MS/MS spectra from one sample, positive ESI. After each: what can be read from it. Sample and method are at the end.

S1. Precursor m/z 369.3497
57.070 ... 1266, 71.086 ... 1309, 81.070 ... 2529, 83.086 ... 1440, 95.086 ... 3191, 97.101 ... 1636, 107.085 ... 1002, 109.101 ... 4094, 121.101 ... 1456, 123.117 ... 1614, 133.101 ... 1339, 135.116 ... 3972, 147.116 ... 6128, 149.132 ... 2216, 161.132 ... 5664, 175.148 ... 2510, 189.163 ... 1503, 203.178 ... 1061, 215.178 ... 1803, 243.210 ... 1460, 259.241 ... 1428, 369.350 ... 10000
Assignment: Ion formula C27H45+; adduct and structure open. Likely class: Steroids and steroid derivatives. RT = 25.1 min.
Peak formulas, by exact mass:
  369.350 = precursor
  259.241 = C19H31+ (loss of C8H14)
  243.210 = C18H27+ (loss of C9H18)
  215.178 = C16H23+ (loss of C11H22)
  203.178 = C15H23+ (loss of C12H22)
  189.163 = C14H21+ (loss of C13H24)
  175.148 = C13H19+ (loss of C14H26)
  161.132 = C12H17+
  149.132 = C11H17+
  147.116 = C11H15+
  135.116 = C10H15+
  133.101 = C10H13+
  123.117 = C9H15+
  121.101 = C9H13+
  109.101 = C8H13+
  107.085 = C8H11+
  97.101 = C7H13+
  95.086 = C7H11+
  83.086 = C6H11+
  81.070 = C6H9+
  71.086 = C5H11+
  57.070 = C4H9+

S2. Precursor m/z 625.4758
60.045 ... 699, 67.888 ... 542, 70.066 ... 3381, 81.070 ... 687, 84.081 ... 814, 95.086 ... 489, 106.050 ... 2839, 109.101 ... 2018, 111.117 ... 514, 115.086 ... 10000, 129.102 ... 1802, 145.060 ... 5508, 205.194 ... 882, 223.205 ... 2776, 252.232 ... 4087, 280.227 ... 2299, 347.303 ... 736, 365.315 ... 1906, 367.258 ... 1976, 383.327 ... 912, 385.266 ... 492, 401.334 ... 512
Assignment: C35H65N2O7+; most likely C35H64N2O7 as [M+H]+. No structure assigned. Likely class: Carboxylic acids and derivatives. RT = 25.1 min.
Candidates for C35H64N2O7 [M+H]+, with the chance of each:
  CCCCCC=CCCCCCCCC(=O)OC(CCCCCCC)CCCCCCC(=O)NCC(=O)NC(CO)C(=O)O 0.18
  CC(C)CCCCCCCC=CCCC(=O)OC(CCCCCCCCCC(C)C)CC(=O)NCC(=O)NC(CO)C(=O)O (in silico) 0.09
  something else 0.73
Peak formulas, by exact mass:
  383.327 = C22H43N2O3+
  367.258 = C20H35N2O4+
  365.315 = C22H41N2O2+
  280.227 = C17H30NO2+
  252.232 = C16H30NO+
  223.205 = C15H27O+
  205.194 = C15H25+
  145.060 = C5H9N2O3+
  129.102 = C6H13N2O+
  115.086 = C5H11N2O+
  111.117 = C8H15+
  109.101 = C8H13+
  106.050 = C3H8NO3+
  95.086 = C7H11+
  84.081 = C5H10N+
  81.070 = C6H9+
  70.066 = C4H8N+
  60.045 = C2H6NO+

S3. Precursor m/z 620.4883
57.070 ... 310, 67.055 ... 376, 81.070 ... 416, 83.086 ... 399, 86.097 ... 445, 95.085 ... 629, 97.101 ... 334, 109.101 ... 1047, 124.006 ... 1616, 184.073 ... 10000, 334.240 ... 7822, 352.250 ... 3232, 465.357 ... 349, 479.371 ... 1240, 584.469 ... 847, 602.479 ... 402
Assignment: Level 4: C34H69NO6S | [M+H]+. RT = 25.2 min.
Peak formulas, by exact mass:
  602.479 = C34H68NO5S+ (loss of H2O)
  584.469 = C34H66NO4S+ (loss of 2 H2O)
  352.250 = C17H38NO4S+
  334.240 = C17H36NO3S+
  184.073 = C9H12O4+•
  124.006 = C2H6NO3S+
  109.101 = C8H13+
  95.085 = C7H11+
  86.097 = C5H12N+
  81.070 = C6H9+

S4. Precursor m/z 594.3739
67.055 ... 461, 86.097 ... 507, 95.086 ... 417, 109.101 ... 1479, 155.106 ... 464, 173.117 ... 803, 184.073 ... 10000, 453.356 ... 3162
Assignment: Ion formula C29H57NO9P+; adduct and structure open. Likely class: Glycerophospholipids. RT = 24.9 min.
Peak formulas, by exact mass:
  453.356 = C27H49O5+ (loss of C2H8NO4P)
  184.073 = C5H15NO4P+
  173.117 = C9H17O3+
  155.106 = C9H15O2+
  109.101 = C8H13+
  95.086 = C7H11+
  86.097 = C5H12N+
  67.055 = C5H7+

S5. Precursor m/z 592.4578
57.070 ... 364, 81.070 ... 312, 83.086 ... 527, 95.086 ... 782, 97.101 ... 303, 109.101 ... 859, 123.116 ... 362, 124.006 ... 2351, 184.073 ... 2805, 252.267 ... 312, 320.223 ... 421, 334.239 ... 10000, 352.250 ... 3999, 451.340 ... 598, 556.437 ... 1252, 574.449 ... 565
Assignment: C32H66NO6S+; most likely C32H65NO6S as [M+H]+. No structure assigned. Likely class: Fatty Acyls. RT = 25.1 min.
Candidates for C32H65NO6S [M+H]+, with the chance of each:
  CC(C)CCCCCCCCCCCC(O)C(CS(=O)(=O)O)NC(=O)C(O)CCCCCCCCCCC(C)C 0.23
  CCCCCCCCCCCCCCC(O)C(CS(=O)(=O)O)NC(=O)C(O)CCCCCCCCCCCCC 0.03
  something else 0.74
Peak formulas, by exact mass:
  574.449 = C32H64NO5S+ (loss of H2O)
  556.437 = C32H62NO4S+ (loss of 2 H2O)
  352.250 = C17H38NO4S+
  334.239 = C17H36NO3S+
  184.073 = C9H12O4+•
  124.006 = C2H6NO3S+
  109.101 = C8H13+
  95.086 = C7H11+
  83.086 = C6H11+

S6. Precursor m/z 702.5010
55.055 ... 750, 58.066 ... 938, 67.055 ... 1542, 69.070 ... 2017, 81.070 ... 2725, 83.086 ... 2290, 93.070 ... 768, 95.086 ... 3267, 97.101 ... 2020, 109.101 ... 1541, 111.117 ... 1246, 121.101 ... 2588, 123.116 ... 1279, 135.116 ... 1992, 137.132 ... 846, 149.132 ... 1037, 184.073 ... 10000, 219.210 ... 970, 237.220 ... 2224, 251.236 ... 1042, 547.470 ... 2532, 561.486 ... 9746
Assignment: Ion formula C38H73NO8P+; adduct and structure open. Likely class: Glycerophospholipids. RT = 25.2 min.
Peak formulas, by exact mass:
  561.486 = C36H65O4+ (loss of C2H8NO4P)
  547.470 = C35H63O4+ (loss of C3H10NO4P)
  251.236 = C17H31O+
  237.220 = C16H29O+
  219.210 = C16H27+
  184.073 = C5H15NO4P+
  149.132 = C11H17+
  137.132 = C10H17+
  135.116 = C10H15+
  123.116 = C9H15+
  121.101 = C9H13+
  111.117 = C8H15+
  109.101 = C8H13+
  97.101 = C7H13+
  95.086 = C7H11+
  93.070 = C7H9+
  83.086 = C6H11+
  81.070 = C6H9+
  69.070 = C5H9+
  67.055 = C5H7+
  58.066 = C3H8N+
  55.055 = C4H7+

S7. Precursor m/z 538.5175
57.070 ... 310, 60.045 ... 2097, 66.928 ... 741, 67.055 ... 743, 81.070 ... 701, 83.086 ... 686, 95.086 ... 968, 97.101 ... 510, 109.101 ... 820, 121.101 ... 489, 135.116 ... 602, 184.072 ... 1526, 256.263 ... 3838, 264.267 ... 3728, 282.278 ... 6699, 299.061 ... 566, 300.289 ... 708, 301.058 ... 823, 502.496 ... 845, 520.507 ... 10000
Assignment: Lipid: Cer 18:1;O2/16:0 (C34H67NO3, [M+H]+). RT = 25.1 min.
Peak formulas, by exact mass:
  520.507 = C34H66NO2+ (loss of H2O)
  502.496 = C34H64NO+ (loss of 2 H2O)
  300.289 = C18H38NO2+
  282.278 = C18H36NO+
  264.267 = C18H34N+
  256.263 = C16H34NO+
  135.116 = C10H15+
  121.101 = C9H13+
  109.101 = C8H13+
  97.101 = C7H13+
  95.086 = C7H11+
  83.086 = C6H11+
  81.070 = C6H9+
  67.055 = C5H7+
  60.045 = C2H6NO+

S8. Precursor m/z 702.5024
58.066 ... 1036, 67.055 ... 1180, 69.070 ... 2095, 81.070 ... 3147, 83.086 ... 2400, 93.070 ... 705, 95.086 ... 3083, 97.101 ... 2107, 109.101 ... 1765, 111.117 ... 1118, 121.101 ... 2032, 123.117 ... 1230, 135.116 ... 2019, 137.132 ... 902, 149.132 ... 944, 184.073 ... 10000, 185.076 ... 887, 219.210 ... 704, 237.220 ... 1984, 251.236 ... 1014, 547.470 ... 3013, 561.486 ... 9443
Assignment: Ion formula C38H73NO8P+; adduct and structure open. Likely class: Glycerophospholipids. RT = 25.0 min.
Peak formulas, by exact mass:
  561.486 = C36H65O4+ (loss of C2H8NO4P)
  547.470 = C35H63O4+ (loss of C3H10NO4P)
  251.236 = C17H31O+
  237.220 = C16H29O+
  219.210 = C16H27+
  184.073 = C5H15NO4P+
  149.132 = C11H17+
  137.132 = C10H17+
  135.116 = C10H15+
  123.117 = C9H15+
  121.101 = C9H13+
  111.117 = C8H15+
  109.101 = C8H13+
  97.101 = C7H13+
  95.086 = C7H11+
  93.070 = C7H9+
  83.086 = C6H11+
  81.070 = C6H9+
  69.070 = C5H9+
  67.055 = C5H7+
  58.066 = C3H8N+

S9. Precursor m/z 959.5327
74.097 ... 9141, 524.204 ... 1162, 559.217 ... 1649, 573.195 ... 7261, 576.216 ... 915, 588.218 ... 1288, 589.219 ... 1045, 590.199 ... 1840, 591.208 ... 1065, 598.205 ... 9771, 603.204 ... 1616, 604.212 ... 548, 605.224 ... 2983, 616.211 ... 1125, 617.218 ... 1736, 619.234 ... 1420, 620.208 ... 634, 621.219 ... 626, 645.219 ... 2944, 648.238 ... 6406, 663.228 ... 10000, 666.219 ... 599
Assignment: No annotation. RT = 25.0 min

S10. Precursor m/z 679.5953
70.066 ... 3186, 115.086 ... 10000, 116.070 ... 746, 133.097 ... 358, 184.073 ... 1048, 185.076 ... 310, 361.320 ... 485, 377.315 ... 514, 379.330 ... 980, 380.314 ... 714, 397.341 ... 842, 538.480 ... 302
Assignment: C41H79N2O5+; most likely C41H78N2O5 as [M+H]+. No structure assigned. Likely class: Carboxylic acids and derivatives. RT = 25.0 min.
Candidates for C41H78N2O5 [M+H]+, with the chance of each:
  CCCCCCCCC=CCCCCCCCC(=O)OC(CCCCCCCCCCCCCCC)CC(=O)NC(CCCN)C(=O)O (in silico) 0.13
  CCCCCCCCC=CCCCCCCCC(=O)OC(CCCCCCCCC)CCCCCCCC(=O)NC(CCCN)C(=O)O 0.06
  CCCCCCCCC=CCCCCCCCC(=O)OC(CCCCCC)CCCCCCCCCCC(=O)NC(CCCN)C(=O)O (in silico) 0.03
  something else 0.78
Peak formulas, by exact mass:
  397.341 = C23H45N2O3+
  380.314 = C23H42NO3+
  379.330 = C23H43N2O2+
  377.315 = C23H41N2O2+
  361.320 = C23H41N2O+
  184.073 = C9H12O4+•
  116.070 = C5H10NO2+
  115.086 = C5H11N2O+
  70.066 = C4H8N+

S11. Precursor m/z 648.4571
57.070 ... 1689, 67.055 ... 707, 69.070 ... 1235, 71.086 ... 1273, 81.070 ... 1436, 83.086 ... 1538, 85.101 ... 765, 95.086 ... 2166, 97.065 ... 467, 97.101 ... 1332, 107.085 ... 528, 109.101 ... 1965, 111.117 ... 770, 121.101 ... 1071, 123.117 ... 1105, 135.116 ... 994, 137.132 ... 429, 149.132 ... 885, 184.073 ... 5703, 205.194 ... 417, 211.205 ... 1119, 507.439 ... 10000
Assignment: Ion formula C34H67NO8P+; adduct and structure open. Likely class: Glycerophospholipids. RT = 25.1 min.
Peak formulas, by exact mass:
  507.439 = C32H59O4+ (loss of C2H8NO4P)
  211.205 = C14H27O+
  205.194 = C15H25+
  184.073 = C5H15NO4P+
  149.132 = C11H17+
  137.132 = C10H17+
  135.116 = C10H15+
  123.117 = C9H15+
  121.101 = C9H13+
  111.117 = C8H15+
  109.101 = C8H13+
  107.085 = C8H11+
  97.101 = C7H13+
  97.065 = C6H9O+
  95.086 = C7H11+
  85.101 = C6H13+
  83.086 = C6H11+
  81.070 = C6H9+
  71.086 = C5H11+
  69.070 = C5H9+
  67.055 = C5H7+
  57.070 = C4H9+

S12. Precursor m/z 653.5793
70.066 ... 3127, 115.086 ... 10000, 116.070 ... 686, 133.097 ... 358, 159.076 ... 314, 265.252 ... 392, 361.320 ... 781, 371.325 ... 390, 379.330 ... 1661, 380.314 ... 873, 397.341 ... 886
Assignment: C39H77N2O5+; most likely C39H76N2O5 as [M+H]+. No structure assigned. Likely class: Carboxylic acids and derivatives. RT = 25.0 min.
Candidates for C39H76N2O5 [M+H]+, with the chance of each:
  CCCCCCCCCCCCCCCC(=O)OC(CCCCCCCCCCCCCCC)CC(=O)NC(CCCN)C(=O)O 0.45
  something else 0.55
Peak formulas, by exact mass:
  397.341 = C23H45N2O3+
  380.314 = C23H42NO3+
  379.330 = C23H43N2O2+
  116.070 = C5H10NO2+
  115.086 = C5H11N2O+
  70.066 = C4H8N+

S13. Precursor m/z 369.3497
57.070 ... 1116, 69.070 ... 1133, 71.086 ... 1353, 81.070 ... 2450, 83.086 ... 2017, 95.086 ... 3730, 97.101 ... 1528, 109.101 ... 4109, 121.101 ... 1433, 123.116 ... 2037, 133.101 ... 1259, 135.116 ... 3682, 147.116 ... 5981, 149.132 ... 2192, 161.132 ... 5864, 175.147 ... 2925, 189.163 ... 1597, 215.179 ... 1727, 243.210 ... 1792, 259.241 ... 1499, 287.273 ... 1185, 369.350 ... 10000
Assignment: Ion formula C27H45+; adduct and structure open. Likely class: Steroids and steroid derivatives. RT = 25.0 min.
Peak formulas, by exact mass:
  369.350 = precursor
  287.273 = C21H35+ (loss of C6H10)
  259.241 = C19H31+ (loss of C8H14)
  243.210 = C18H27+ (loss of C9H18)
  215.179 = C16H23+ (loss of C11H22)
  189.163 = C14H21+ (loss of C13H24)
  175.147 = C13H19+ (loss of C14H26)
  161.132 = C12H17+
  149.132 = C11H17+
  147.116 = C11H15+
  135.116 = C10H15+
  133.101 = C10H13+
  123.116 = C9H15+
  121.101 = C9H13+
  109.101 = C8H13+
  97.101 = C7H13+
  95.086 = C7H11+
  83.086 = C6H11+
  81.070 = C6H9+
  71.086 = C5H11+
  69.070 = C5H9+
  57.070 = C4H9+

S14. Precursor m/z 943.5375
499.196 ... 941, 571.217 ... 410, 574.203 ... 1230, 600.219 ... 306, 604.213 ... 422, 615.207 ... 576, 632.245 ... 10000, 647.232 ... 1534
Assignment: No annotation. RT = 25.1 min

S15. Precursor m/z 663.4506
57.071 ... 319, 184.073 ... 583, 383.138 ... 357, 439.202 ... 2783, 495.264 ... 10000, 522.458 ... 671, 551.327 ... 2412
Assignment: [M+H]+ of Tris(2,4-di-tert-butylphenyl)phosphate (C42H63O4P); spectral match. CC(C)(C)c1ccc(OP(=O)(Oc2ccc(C(C)(C)C)cc2C(C)(C)C)Oc2ccc(C(C)(C)C)cc2C(C)(C)C)c(C(C)(C)C)c1. Compound class: Organic phosphoric acids and derivatives. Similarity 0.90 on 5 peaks. RT = 25.0 min.
Peak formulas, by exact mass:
  551.327 = C34H48O4P+ (loss of C8H16)
  495.264 = C30H40O4P+ (loss of C12H24)
  439.202 = C26H32O4P+

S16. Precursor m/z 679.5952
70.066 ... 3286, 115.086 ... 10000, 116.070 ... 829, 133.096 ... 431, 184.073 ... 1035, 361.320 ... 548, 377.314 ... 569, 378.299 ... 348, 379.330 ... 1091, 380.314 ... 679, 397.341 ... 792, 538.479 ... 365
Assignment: C41H79N2O5+; most likely C41H78N2O5 as [M+H]+. No structure assigned. Likely class: Carboxylic acids and derivatives. RT = 25.2 min.
Candidates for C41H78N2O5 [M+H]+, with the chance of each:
  CCCCCCCCC=CCCCCCCCC(=O)OC(CCCCCCCCCCCCCCC)CC(=O)NC(CCCN)C(=O)O (in silico) 0.13
  CCCCCCCCC=CCCCCCCCC(=O)OC(CCCCCCCCC)CCCCCCCC(=O)NC(CCCN)C(=O)O 0.06
  CCCCCCCCC=CCCCCCCCC(=O)OC(CCCCCC)CCCCCCCCCCC(=O)NC(CCCN)C(=O)O (in silico) 0.03
  something else 0.78
Peak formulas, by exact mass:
  397.341 = C23H45N2O3+
  380.314 = C23H42NO3+
  379.330 = C23H43N2O2+
  377.314 = C23H41N2O2+
  361.320 = C23H41N2O+
  184.073 = C9H12O4+•
  133.096 = C5H13N2O2+
  116.070 = C5H10NO2+
  115.086 = C5H11N2O+
  70.066 = C4H8N+

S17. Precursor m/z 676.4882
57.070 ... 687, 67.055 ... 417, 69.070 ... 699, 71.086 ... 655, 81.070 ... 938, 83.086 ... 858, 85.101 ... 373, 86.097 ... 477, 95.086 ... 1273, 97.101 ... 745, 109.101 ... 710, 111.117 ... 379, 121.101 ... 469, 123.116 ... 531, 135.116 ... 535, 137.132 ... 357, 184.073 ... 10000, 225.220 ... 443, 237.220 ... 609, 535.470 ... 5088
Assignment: Ion formula C36H71NO8P+; adduct and structure open. Likely class: Glycerophospholipids. RT = 25.0 min.
Peak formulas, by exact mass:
  535.470 = C34H63O4+ (loss of C2H8NO4P)
  237.220 = C16H29O+
  225.220 = C15H29O+
  184.073 = C5H15NO4P+
  135.116 = C10H15+
  123.116 = C9H15+
  121.101 = C9H13+
  109.101 = C8H13+
  97.101 = C7H13+
  95.086 = C7H11+
  86.097 = C5H12N+
  83.086 = C6H11+
  81.070 = C6H9+
  71.086 = C5H11+
  69.070 = C5H9+
  67.055 = C5H7+
  57.070 = C4H9+

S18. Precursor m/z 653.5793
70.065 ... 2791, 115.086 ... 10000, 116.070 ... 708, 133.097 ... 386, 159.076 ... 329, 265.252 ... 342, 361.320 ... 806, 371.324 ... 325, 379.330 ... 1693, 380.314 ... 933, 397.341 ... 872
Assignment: C39H77N2O5+; most likely C39H76N2O5 as [M+H]+. No structure assigned. Likely class: Carboxylic acids and derivatives. RT = 25.2 min.
Candidates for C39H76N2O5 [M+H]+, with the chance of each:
  CCCCCCCCCCCCCCCC(=O)OC(CCCCCCCCCCCCCCC)CC(=O)NC(CCCN)C(=O)O 0.45
  something else 0.55
Peak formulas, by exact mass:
  397.341 = C23H45N2O3+
  380.314 = C23H42NO3+
  379.330 = C23H43N2O2+
  116.070 = C5H10NO2+
  115.086 = C5H11N2O+
  70.065 = C4H8N+

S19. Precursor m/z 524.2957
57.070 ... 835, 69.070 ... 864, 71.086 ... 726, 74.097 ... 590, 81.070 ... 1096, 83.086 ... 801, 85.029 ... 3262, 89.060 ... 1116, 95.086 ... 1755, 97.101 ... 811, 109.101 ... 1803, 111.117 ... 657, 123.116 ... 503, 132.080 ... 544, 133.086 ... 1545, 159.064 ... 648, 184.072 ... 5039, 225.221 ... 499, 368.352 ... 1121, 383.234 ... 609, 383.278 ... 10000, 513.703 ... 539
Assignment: Ion formula C24H47NO9P+; adduct and structure open. Likely class: Glycerophospholipids. RT = 25.1 min.
Peak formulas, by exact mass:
  383.278 = C22H39O5+ (loss of C2H8NO4P)
  383.234 = C21H36O4P+ (loss of C3H11NO5)
  368.352 = C23H46NO2+ (loss of CHO7P)
  225.221 = C15H29O+
  184.072 = C5H15NO4P+
  133.086 = C6H13O3+
  132.080 = C9H10N+
  123.116 = C9H15+
  111.117 = C8H15+
  109.101 = C8H13+
  97.101 = C7H13+
  95.086 = C7H11+
  89.060 = C4H9O2+
  85.029 = C4H5O2+
  83.086 = C6H11+
  81.070 = C6H9+
  74.097 = C4H12N+
  71.086 = C5H11+
  69.070 = C5H9+
  57.070 = C4H9+

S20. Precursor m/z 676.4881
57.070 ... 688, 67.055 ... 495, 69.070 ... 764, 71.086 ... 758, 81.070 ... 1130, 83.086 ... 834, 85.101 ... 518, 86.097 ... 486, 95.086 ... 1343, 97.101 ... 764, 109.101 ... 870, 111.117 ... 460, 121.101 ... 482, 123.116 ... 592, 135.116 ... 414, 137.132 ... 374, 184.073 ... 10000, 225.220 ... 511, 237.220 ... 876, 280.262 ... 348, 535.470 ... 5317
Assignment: Ion formula C36H71NO8P+; adduct and structure open. Likely class: Glycerophospholipids. RT = 25.2 min.
Peak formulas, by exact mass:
  535.470 = C34H63O4+ (loss of C2H8NO4P)
  237.220 = C16H29O+
  225.220 = C15H29O+
  184.073 = C5H15NO4P+
  135.116 = C10H15+
  123.116 = C9H15+
  121.101 = C9H13+
  111.117 = C8H15+
  109.101 = C8H13+
  97.101 = C7H13+
  95.086 = C7H11+
  86.097 = C5H12N+
  85.101 = C6H13+
  83.086 = C6H11+
  81.070 = C6H9+
  71.086 = C5H11+
  69.070 = C5H9+
  67.055 = C5H7+
  57.070 = C4H9+

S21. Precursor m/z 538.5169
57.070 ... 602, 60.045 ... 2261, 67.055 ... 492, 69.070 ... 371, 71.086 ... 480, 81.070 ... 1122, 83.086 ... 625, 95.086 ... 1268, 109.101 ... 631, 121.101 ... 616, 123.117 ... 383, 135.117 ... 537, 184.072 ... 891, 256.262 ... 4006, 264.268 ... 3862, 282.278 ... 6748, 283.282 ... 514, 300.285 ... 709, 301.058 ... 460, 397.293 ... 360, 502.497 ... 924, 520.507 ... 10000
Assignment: Cer 18:1;O2/16:0, C34H67NO3, [M+H]+; ceramide by its class-specific fragments. Double-bond positions are not determined. RT = 24.9 min.
Peak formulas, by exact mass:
  520.507 = C34H66NO2+ (loss of H2O)
  502.497 = C34H64NO+ (loss of 2 H2O)
  282.278 = C18H36NO+
  264.268 = C18H34N+
  256.262 = C16H34NO+
  135.117 = C10H15+
  121.101 = C9H13+
  109.101 = C8H13+
  95.086 = C7H11+
  83.086 = C6H11+
  81.070 = C6H9+
  71.086 = C5H11+
  67.055 = C5H7+
  60.045 = C2H6NO+
  57.070 = C4H9+

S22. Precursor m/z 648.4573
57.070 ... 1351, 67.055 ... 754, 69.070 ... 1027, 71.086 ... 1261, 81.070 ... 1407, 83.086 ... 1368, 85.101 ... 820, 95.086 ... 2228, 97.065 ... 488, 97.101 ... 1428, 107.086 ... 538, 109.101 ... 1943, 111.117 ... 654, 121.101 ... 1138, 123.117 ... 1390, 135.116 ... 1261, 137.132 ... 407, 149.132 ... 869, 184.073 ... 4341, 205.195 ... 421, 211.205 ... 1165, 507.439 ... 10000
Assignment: Ion formula C34H67NO8P+; adduct and structure open. Likely class: Glycerophospholipids. RT = 25.2 min.
Peak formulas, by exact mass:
  507.439 = C32H59O4+ (loss of C2H8NO4P)
  211.205 = C14H27O+
  205.195 = C15H25+
  184.073 = C5H15NO4P+
  149.132 = C11H17+
  137.132 = C10H17+
  135.116 = C10H15+
  123.117 = C9H15+
  121.101 = C9H13+
  111.117 = C8H15+
  109.101 = C8H13+
  107.086 = C8H11+
  97.101 = C7H13+
  97.065 = C6H9O+
  95.086 = C7H11+
  85.101 = C6H13+
  83.086 = C6H11+
  81.070 = C6H9+
  71.086 = C5H11+
  69.070 = C5H9+
  67.055 = C5H7+
  57.070 = C4H9+

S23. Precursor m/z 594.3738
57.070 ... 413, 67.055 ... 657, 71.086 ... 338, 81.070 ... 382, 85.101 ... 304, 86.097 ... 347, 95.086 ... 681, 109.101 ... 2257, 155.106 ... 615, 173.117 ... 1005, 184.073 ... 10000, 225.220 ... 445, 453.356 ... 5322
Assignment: Ion formula C29H57NO9P+; adduct and structure open. Likely class: Glycerophospholipids. RT = 25.1 min.
Peak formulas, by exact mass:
  453.356 = C27H49O5+ (loss of C2H8NO4P)
  225.220 = C15H29O+
  184.073 = C5H15NO4P+
  173.117 = C9H17O3+
  155.106 = C9H15O2+
  109.101 = C8H13+
  95.086 = C7H11+
  67.055 = C5H7+
  57.070 = C4H9+

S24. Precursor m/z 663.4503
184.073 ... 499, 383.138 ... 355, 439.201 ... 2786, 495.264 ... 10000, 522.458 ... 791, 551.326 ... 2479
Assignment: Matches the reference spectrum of Tris(2,4-di-tert-butylphenyl)phosphate. Formula C42H63O4P, ion [M+H]+, structure CC(C)(C)c1ccc(OP(=O)(Oc2ccc(C(C)(C)C)cc2C(C)(C)C)Oc2ccc(C(C)(C)C)cc2C(C)(C)C)c(C(C)(C)C)c1. A positional isomer or stereoisomer could give the same spectrum. Belongs to Organic phosphoric acids and derivatives. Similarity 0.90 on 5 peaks. RT = 25.2 min.
Peak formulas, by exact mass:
  551.326 = C34H48O4P+ (loss of C8H16)
  495.264 = C30H40O4P+ (loss of C12H24)
  439.201 = C26H32O4P+

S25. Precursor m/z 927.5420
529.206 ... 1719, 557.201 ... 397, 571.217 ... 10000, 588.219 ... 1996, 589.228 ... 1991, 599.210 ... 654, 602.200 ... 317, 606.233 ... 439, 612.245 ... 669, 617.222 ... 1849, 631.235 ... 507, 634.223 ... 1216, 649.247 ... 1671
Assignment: No annotation. RT = 24.9 min

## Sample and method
Source: Loktanella acticola
Instrument: Q Exactive Plus
Preparation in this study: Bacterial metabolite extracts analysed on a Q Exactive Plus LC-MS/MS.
Material: bacterial metabolite extract
Setting: Wadden Sea isolate
Project: microbeMASST submission MPI Bremen
Keywords: Bacteria, Metabolite extract
MassIVE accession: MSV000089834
